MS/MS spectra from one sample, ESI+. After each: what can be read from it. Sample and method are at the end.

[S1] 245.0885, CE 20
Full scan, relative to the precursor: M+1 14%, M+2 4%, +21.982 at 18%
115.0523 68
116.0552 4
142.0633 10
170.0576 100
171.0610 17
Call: Likely formula C13H12N2O3 ([M+H]+, ion C13H13N2O3+). Retention 8.5 min.
Assigned peaks: 115.0523: C9H7+; 142.0633: C10H8N+; 170.0576: C11H8NO+
Chance of each structure for C13H12N2O3 [M+H]+: Indolyl-3-acryloylglycine, O=C(O)CNC(=O)C=Cc1c[nH]c2ccccc12, p=30%; 2-[3-(1H-indol-2-yl)prop-2-enoylamino]acetic acid, O=C(O)CNC(=O)C=Cc1cc2ccccc2[nH]1, p=18%; none of these, p=52%

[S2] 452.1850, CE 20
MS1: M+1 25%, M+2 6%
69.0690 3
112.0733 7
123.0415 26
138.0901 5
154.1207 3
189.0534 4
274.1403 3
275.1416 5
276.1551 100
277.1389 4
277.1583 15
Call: The ion is C22H30NO9+. Class: Organooxygen compounds. Retention 8.7 min.
Assigned peaks: 112.0733: C6H10NO+; 138.0901: C8H12NO+; 189.0534: C11H9O3+; 275.1416: C20H19O+

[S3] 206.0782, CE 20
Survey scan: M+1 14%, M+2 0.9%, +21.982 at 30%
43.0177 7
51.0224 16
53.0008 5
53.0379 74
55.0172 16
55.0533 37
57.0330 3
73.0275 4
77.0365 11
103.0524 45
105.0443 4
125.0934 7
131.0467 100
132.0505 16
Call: The ion is C11H12NO3+. Retention 8.7 min.
Assigned peaks: 43.0177: C2H3O+; 51.0224: C4H3+; 53.0008: C3HO+; 53.0379: C4H5+; 55.0172: C3H3O+; 55.0533: C4H7+; 77.0365: C6H5+; 103.0524: C8H7+; 131.0467: C9H7O+

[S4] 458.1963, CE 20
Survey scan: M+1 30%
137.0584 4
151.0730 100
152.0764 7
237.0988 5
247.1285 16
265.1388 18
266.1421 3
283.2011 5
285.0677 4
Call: Likely formula C21H28O10 ([M+NH4]+, ion C21H32NO10+). Class: Organooxygen compounds. Retention 8.6 min.
Assigned peaks: 151.0730: C9H11O2+; 283.2011: C20H27O+
Chance of each structure for C21H28O10 [M+NH4]+: gamma-CEHC glucuronide, Cc1c(OC2OC(C(=O)O)C(O)C(O)C2O)cc2c(c1C)OC(C)(CCC(=O)O)CC2, p=45%; none of these, p=55%

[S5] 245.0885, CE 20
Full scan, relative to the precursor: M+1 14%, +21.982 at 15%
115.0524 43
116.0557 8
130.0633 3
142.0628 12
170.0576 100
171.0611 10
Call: Likely formula C13H12N2O3 ([M+H]+, ion C13H13N2O3+). Class: Carboxylic acids and derivatives. Retention 8.5 min.
Assigned peaks: 115.0524: C9H7+; 142.0628: C10H8N+; 170.0576: C11H8NO+
Chance of each structure for C13H12N2O3 [M+H]+: Indolyl-3-acryloylglycine, O=C(O)CNC(=O)C=Cc1c[nH]c2ccccc12, p=30%; 2-[3-(1H-indol-2-yl)prop-2-enoylamino]acetic acid, O=C(O)CNC(=O)C=Cc1cc2ccccc2[nH]1, p=18%; none of these, p=52%

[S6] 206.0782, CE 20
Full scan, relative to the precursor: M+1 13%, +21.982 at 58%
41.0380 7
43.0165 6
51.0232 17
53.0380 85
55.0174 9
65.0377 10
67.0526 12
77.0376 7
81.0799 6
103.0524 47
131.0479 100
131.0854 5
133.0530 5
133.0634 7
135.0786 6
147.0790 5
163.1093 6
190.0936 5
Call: The ion is C11H12NO3+. Retention 8.6 min.
Assigned peaks: 41.0380: C3H5+; 43.0165: C2H3O+; 51.0232: C4H3+; 53.0380: C4H5+; 55.0174: C3H3O+; 65.0377: C5H5+; 67.0526: C5H7+; 77.0376: C6H5+; 103.0524: C8H7+; 131.0479: C9H7O+; 131.0854: C10H11+; 133.0634: C9H9O+; 135.0786: C9H11O+; 147.0790: C10H11O+

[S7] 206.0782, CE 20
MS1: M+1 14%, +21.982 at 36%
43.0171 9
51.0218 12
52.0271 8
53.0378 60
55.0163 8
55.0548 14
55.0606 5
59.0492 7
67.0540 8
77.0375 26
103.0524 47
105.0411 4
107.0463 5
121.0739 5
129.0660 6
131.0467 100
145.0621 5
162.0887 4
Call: The ion is C11H12NO3+. Retention 8.6 min.
Assigned peaks: 43.0171: C2H3O+; 51.0218: C4H3+; 53.0378: C4H5+; 55.0163: C3H3O+; 55.0548: C4H7+; 59.0492: C3H7O+; 67.0540: C5H7+; 77.0375: C6H5+; 103.0524: C8H7+; 131.0467: C9H7O+; 145.0621: C10H9O+; 162.0887: C10H12NO+

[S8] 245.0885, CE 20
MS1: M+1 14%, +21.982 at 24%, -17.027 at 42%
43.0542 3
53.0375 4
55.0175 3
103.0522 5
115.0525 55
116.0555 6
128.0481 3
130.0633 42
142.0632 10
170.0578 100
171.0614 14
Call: Likely formula C13H12N2O3 ([M+H]+, ion C13H13N2O3+). Class: Carboxylic acids and derivatives. Retention 8.6 min.
Assigned peaks: 103.0522: C8H7+; 115.0525: C9H7+; 130.0633: C9H8N+; 142.0632: C10H8N+; 170.0578: C11H8NO+
Chance of each structure for C13H12N2O3 [M+H]+: Indolyl-3-acryloylglycine, O=C(O)CNC(=O)C=Cc1c[nH]c2ccccc12, p=30%; 2-[3-(1H-indol-2-yl)prop-2-enoylamino]acetic acid, O=C(O)CNC(=O)C=Cc1cc2ccccc2[nH]1, p=18%; none of these, p=52%

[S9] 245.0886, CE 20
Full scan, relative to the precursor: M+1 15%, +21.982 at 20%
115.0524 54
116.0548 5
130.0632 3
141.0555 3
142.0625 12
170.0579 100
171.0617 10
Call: Likely formula C13H12N2O3 ([M+H]+, ion C13H13N2O3+). Class: Carboxylic acids and derivatives. Retention 8.5 min.
Assigned peaks: 115.0524: C9H7+; 170.0579: C11H8NO+
Chance of each structure for C13H12N2O3 [M+H]+: Indolyl-3-acryloylglycine, O=C(O)CNC(=O)C=Cc1c[nH]c2ccccc12, p=30%; 2-[3-(1H-indol-2-yl)prop-2-enoylamino]acetic acid, O=C(O)CNC(=O)C=Cc1cc2ccccc2[nH]1, p=18%; none of these, p=52%

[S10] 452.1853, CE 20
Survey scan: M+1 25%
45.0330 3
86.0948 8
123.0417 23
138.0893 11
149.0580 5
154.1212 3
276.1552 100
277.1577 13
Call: Likely formula C22H29NO9 ([M+H]+, ion C22H30NO9+). Class: Organooxygen compounds. Retention 8.7 min.
Assigned peaks: 86.0948: C5H12N+; 123.0417: C7H7O2+; 138.0893: C8H12NO+; 149.0580: C9H9O2+
Chance of each structure for C22H29NO9 [M+H]+: O=C(O)C1OC(Oc2cc(CCC=CC(=O)N3CCCCC3)ccc2O)C(O)C(O)C1O (in silico), p=8%; O=C(O)C1OC(Oc2ccc(CCC=CC(=O)N3CCCCC3)cc2O)C(O)C(O)C1O (in silico), p=3%; none of these, p=89%

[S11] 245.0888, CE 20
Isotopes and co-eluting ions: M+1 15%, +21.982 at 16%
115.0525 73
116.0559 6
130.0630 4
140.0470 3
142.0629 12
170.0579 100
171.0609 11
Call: Likely formula C13H12N2O3 ([M+H]+, ion C13H13N2O3+). Retention 8.5 min.
Assigned peaks: 115.0525: C9H7+; 142.0629: C10H8N+; 170.0579: C11H8NO+
Chance of each structure for C13H12N2O3 [M+H]+: Indolyl-3-acryloylglycine, O=C(O)CNC(=O)C=Cc1c[nH]c2ccccc12, p=30%; 2-[3-(1H-indol-2-yl)prop-2-enoylamino]acetic acid, O=C(O)CNC(=O)C=Cc1cc2ccccc2[nH]1, p=18%; none of these, p=52%

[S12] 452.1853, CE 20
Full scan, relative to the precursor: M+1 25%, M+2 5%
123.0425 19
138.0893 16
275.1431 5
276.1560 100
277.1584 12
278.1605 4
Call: Likely formula C22H29NO9 ([M+H]+, ion C22H30NO9+). Class: Organooxygen compounds. Retention 8.7 min.
Assigned peaks: 123.0425: C7H7O2+; 138.0893: C8H12NO+; 275.1431: C20H19O+; 276.1560: C16H22NO3+
Chance of each structure for C22H29NO9 [M+H]+: O=C(O)C1OC(Oc2cc(CCC=CC(=O)N3CCCCC3)ccc2O)C(O)C(O)C1O (in silico), p=8%; O=C(O)C1OC(Oc2ccc(CCC=CC(=O)N3CCCCC3)cc2O)C(O)C(O)C1O (in silico), p=3%; none of these, p=89%

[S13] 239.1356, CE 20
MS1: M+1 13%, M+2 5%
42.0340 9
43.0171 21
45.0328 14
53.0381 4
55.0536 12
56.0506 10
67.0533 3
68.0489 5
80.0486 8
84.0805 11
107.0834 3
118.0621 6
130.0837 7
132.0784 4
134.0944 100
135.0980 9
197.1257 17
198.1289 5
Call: Likely formula C12H18N2O3 ([M+H]+, ion C12H19N2O3+). Retention 8.7 min.
Assigned peaks: 42.0340: C2H4N+; 43.0171: C2H3O+; 45.0328: C2H5O+; 53.0381: C4H5+; 55.0536: C4H7+; 56.0506: C3H6N+; 68.0489: C4H6N+; 80.0486: C5H6N+; 84.0805: C5H10N+; 130.0837: C6H12NO2+; 134.0944: C9H12N+; 197.1257: C10H17N2O2+
Chance of each structure for C12H18N2O3 [M+H]+: CC(=O)NC(CCCCn1cccc1)C(=O)O (in silico), p=12%; CC(=O)c1cccn1CCCCC(N)C(=O)O (in silico), p=7%; none of these, p=81%

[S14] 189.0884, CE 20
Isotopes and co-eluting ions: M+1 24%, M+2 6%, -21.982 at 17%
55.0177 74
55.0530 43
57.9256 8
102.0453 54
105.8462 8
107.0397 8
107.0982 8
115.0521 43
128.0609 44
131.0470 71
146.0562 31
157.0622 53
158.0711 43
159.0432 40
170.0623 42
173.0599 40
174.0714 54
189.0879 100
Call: The ion is C12H13O2+. May be an in-source fragment. Retention 8.6 min.
Assigned peaks: 55.0177: C3H3O+; 55.0530: C4H7+; 115.0521: C9H7+; 131.0470: C9H7O+; 157.0622: C11H9O+; 159.0432: C10H7O2+; 173.0599: C11H9O2+; 189.0879: C12H13O2+ (precursor)

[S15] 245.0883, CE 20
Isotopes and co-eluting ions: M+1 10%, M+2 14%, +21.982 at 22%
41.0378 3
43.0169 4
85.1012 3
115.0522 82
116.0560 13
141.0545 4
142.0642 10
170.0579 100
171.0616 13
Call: Likely formula C13H12N2O3 ([M+H]+, ion C13H13N2O3+). Class: Carboxylic acids and derivatives. Retention 8.4 min.
Assigned peaks: 43.0169: C2H3O+; 115.0522: C9H7+; 141.0545: C7H9O3+; 142.0642: C10H8N+; 170.0579: C11H8NO+
Chance of each structure for C13H12N2O3 [M+H]+: Indolyl-3-acryloylglycine, O=C(O)CNC(=O)C=Cc1c[nH]c2ccccc12, p=30%; 2-[3-(1H-indol-2-yl)prop-2-enoylamino]acetic acid, O=C(O)CNC(=O)C=Cc1cc2ccccc2[nH]1, p=18%; none of these, p=52%

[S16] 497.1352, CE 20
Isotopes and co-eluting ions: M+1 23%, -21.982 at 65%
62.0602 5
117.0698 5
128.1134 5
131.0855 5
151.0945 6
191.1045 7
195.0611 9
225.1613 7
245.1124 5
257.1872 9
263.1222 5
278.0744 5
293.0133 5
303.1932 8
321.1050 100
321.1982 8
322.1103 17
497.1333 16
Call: Likely formula C24H26O10 ([M+Na]+, ion C24H26NaO10+). Class: Lignan glycosides. Another ion of the same compound would help confirm this. Retention 8.7 min.
Assigned peaks: 117.0698: C9H9+; 131.0855: C10H11+; 151.0945: C6H15O4+; 195.0611: C8H12NaO4+; 245.1124: C13H18NaO3+; 263.1222: C13H20NaO4+; 321.1050: C18H18NaO4+; 497.1333: C24H26NaO10+ (precursor)

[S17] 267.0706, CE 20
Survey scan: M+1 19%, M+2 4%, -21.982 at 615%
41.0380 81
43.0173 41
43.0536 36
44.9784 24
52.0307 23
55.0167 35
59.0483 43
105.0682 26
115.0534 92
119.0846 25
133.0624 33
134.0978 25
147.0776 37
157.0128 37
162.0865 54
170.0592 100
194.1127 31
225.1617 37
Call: Likely formula C13H12N2O3 ([M+Na]+, ion C13H12N2NaO3+). Class: Carboxylic acids and derivatives. Another ion of the same compound would help confirm this. Retention 8.5 min.
Assigned peaks: 41.0380: C3H5+; 43.0173: C2H3O+; 43.0536: C3H7+; 59.0483: C3H7O+; 115.0534: C9H7+; 119.0846: C9H11+; 170.0592: C11H8NO+

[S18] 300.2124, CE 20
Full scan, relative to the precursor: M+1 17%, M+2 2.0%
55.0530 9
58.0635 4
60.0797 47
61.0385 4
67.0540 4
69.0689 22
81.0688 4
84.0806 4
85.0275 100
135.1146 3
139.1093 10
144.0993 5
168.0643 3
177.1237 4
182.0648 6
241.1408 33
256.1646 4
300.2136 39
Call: The ion is C16H30NO4+. Class: Fatty Acyls. Retention 8.6 min.
Assigned peaks: 55.0530: C4H7+; 60.0797: C3H10N+; 67.0540: C5H7+; 69.0689: C5H9+; 85.0275: C4H5O2+; 139.1093: C9H15O+; 144.0993: C7H14NO2+; 241.1408: C13H21O4+; 300.2136: C16H30NO4+ (precursor)

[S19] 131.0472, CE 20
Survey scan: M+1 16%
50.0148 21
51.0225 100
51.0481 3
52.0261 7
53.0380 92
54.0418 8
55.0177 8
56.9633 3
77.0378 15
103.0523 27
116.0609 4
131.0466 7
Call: The ion is C9H7O+. May be an in-source fragment. Retention 8.6 min.
Assigned peaks: 51.0225: C4H3+; 55.0177: C3H3O+; 77.0378: C6H5+; 103.0523: C8H7+; 131.0466: C9H7O+ (precursor)

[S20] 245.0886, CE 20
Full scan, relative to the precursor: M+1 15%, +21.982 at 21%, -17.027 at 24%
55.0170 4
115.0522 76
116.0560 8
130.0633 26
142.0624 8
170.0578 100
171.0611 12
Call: Likely formula C13H12N2O3 ([M+H]+, ion C13H13N2O3+). Retention 8.6 min.
Assigned peaks: 115.0522: C9H7+; 130.0633: C9H8N+; 170.0578: C11H8NO+
Chance of each structure for C13H12N2O3 [M+H]+: Indolyl-3-acryloylglycine, O=C(O)CNC(=O)C=Cc1c[nH]c2ccccc12, p=30%; 2-[3-(1H-indol-2-yl)prop-2-enoylamino]acetic acid, O=C(O)CNC(=O)C=Cc1cc2ccccc2[nH]1, p=18%; none of these, p=52%

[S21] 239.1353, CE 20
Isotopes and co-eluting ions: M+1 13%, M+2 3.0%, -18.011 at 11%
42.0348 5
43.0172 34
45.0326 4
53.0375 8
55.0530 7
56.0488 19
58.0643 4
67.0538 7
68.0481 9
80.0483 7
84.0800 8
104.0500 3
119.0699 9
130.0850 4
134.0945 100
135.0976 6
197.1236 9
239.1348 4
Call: Likely formula C12H18N2O3 ([M+H]+, ion C12H19N2O3+). Class: Carboxylic acids and derivatives. Retention 8.7 min.
Assigned peaks: 42.0348: C2H4N+; 43.0172: C2H3O+; 45.0326: C2H5O+; 53.0375: C4H5+; 55.0530: C4H7+; 56.0488: C3H6N+; 58.0643: C3H8N+; 67.0538: C5H7+; 68.0481: C4H6N+; 80.0483: C5H6N+; 84.0800: C5H10N+; 119.0699: C5H11O3+; 130.0850: C6H12NO2+; 134.0945: C9H12N+
Chance of each structure for C12H18N2O3 [M+H]+: CC(=O)NC(CCCCn1cccc1)C(=O)O (in silico), p=12%; CC(=O)c1cccn1CCCCC(N)C(=O)O (in silico), p=7%; none of these, p=81%

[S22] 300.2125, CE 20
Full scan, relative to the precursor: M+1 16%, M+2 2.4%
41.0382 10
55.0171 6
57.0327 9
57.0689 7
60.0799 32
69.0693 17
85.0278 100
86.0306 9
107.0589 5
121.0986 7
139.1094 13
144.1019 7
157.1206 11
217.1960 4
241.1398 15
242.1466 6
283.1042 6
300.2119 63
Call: The ion is C16H30NO4+. Class: Fatty Acyls. Retention 8.6 min.
Assigned peaks: 41.0382: C3H5+; 55.0171: C3H3O+; 57.0327: C3H5O+; 57.0689: C4H9+; 60.0799: C3H10N+; 69.0693: C5H9+; 85.0278: C4H5O2+; 121.0986: C9H13+; 139.1094: C9H15O+; 144.1019: C7H14NO2+; 157.1206: C9H17O2+; 241.1398: C13H21O4+; 300.2119: C16H30NO4+ (precursor)

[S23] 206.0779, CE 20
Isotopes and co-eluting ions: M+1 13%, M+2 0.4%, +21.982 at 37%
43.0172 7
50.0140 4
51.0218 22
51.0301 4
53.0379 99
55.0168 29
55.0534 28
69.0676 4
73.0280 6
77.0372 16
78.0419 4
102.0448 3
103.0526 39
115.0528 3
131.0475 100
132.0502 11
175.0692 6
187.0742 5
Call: The ion is C11H12NO3+. Retention 8.7 min.
Assigned peaks: 43.0172: C2H3O+; 51.0218: C4H3+; 53.0379: C4H5+; 55.0168: C3H3O+; 55.0534: C4H7+; 73.0280: C3H5O2+; 77.0372: C6H5+; 103.0526: C8H7+; 131.0475: C9H7O+

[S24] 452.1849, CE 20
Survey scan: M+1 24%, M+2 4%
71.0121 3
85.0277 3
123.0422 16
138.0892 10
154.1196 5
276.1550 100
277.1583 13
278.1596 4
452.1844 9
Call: Likely formula C22H29NO9 ([M+H]+, ion C22H30NO9+). Retention 8.5 min.
Assigned peaks: 123.0422: C7H7O2+; 138.0892: C8H12NO+; 452.1844: C22H30NO9+ (precursor)
Chance of each structure for C22H29NO9 [M+H]+: O=C(O)C1OC(Oc2cc(CCC=CC(=O)N3CCCCC3)ccc2O)C(O)C(O)C1O (in silico), p=8%; O=C(O)C1OC(Oc2ccc(CCC=CC(=O)N3CCCCC3)cc2O)C(O)C(O)C1O (in silico), p=3%; none of these, p=89%

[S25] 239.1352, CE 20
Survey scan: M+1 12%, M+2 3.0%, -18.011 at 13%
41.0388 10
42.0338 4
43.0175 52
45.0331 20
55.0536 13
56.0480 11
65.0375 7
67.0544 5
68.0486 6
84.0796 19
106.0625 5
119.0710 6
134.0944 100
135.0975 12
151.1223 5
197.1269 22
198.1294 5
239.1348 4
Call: Likely formula C12H18N2O3 ([M+H]+, ion C12H19N2O3+). Class: Carboxylic acids and derivatives. Retention 8.7 min.
Assigned peaks: 41.0388: C3H5+; 42.0338: C2H4N+; 43.0175: C2H3O+; 45.0331: C2H5O+; 55.0536: C4H7+; 56.0480: C3H6N+; 65.0375: C5H5+; 67.0544: C5H7+; 68.0486: C4H6N+; 84.0796: C5H10N+; 119.0710: C5H11O3+; 134.0944: C9H12N+; 151.1223: C9H15N2+; 197.1269: C10H17N2O2+
Chance of each structure for C12H18N2O3 [M+H]+: CC(=O)NC(CCCCn1cccc1)C(=O)O (in silico), p=12%; CC(=O)c1cccn1CCCCC(N)C(=O)O (in silico), p=7%; none of these, p=81%

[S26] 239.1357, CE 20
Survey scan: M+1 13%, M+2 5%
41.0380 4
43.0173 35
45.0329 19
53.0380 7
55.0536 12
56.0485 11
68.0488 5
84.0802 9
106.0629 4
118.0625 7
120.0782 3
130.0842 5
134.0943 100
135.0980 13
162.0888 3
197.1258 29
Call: Likely formula C12H18N2O3 ([M+H]+, ion C12H19N2O3+). Class: Carboxylic acids and derivatives. Retention 8.7 min.
Assigned peaks: 41.0380: C3H5+; 43.0173: C2H3O+; 45.0329: C2H5O+; 53.0380: C4H5+; 55.0536: C4H7+; 56.0485: C3H6N+; 68.0488: C4H6N+; 84.0802: C5H10N+; 106.0629: C7H8N+; 130.0842: C6H12NO2+; 134.0943: C9H12N+; 197.1258: C10H17N2O2+
Chance of each structure for C12H18N2O3 [M+H]+: CC(=O)NC(CCCCn1cccc1)C(=O)O (in silico), p=12%; CC(=O)c1cccn1CCCCC(N)C(=O)O (in silico), p=7%; none of these, p=81%

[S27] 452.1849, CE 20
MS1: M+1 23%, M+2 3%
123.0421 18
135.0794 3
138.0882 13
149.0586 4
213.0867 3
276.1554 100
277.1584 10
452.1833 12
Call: The ion is C22H30NO9+. Class: Organooxygen compounds. Retention 8.5 min.
Assigned peaks: 123.0421: C7H7O2+

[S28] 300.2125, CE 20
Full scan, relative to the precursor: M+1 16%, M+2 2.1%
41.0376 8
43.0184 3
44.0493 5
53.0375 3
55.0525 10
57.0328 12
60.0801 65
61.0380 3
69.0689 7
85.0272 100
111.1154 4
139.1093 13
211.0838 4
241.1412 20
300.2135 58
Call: The ion is C16H30NO4+. Class: Fatty Acyls. Retention 8.6 min.
Assigned peaks: 41.0376: C3H5+; 44.0493: C2H6N+; 55.0525: C4H7+; 57.0328: C3H5O+; 60.0801: C3H10N+; 69.0689: C5H9+; 85.0272: C4H5O2+; 111.1154: C8H15+; 139.1093: C9H15O+; 241.1412: C13H21O4+; 300.2135: C16H30NO4+ (precursor)

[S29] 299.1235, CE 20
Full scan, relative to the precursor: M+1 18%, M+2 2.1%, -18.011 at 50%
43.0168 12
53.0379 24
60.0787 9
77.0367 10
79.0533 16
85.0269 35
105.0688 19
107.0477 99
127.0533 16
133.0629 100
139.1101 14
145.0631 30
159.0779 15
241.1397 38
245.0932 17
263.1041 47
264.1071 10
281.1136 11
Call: [M+H]+ of C18H18O4: Enterolactone, O=C1OCC(Cc2cccc(O)c2)C1Cc1cccc(O)c1, or an isomer much like it. Retention 8.7 min.
Assigned peaks: 43.0168: C2H3O+; 53.0379: C4H5+; 77.0367: C6H5+; 79.0533: C6H7+; 85.0269: C4H5O2+; 105.0688: C8H9+; 107.0477: C7H7O+; 127.0533: C10H7+; 133.0629: C9H9O+; 145.0631: C10H9O+; 159.0779: C11H11O+; 245.0932: C18H13O+; 263.1041: C18H15O2+; 281.1136: C18H17O3+
Chance of each structure for C18H18O4 [M+H]+: Enterolactone, O=C1OCC(Cc2cccc(O)c2)C1Cc1cccc(O)c1, p=25%; 4,5-bis[(3-hydroxyphenyl)methyl]oxolan-3-one, O=C1COC(Cc2cccc(O)c2)C1Cc1cccc(O)c1, p=4%; none of these, p=71%

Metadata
Organism: Homo sapiens
Mass spectrometer: Bruker TIMS tof MS
Extract: FASP filtrate
Material: urine
This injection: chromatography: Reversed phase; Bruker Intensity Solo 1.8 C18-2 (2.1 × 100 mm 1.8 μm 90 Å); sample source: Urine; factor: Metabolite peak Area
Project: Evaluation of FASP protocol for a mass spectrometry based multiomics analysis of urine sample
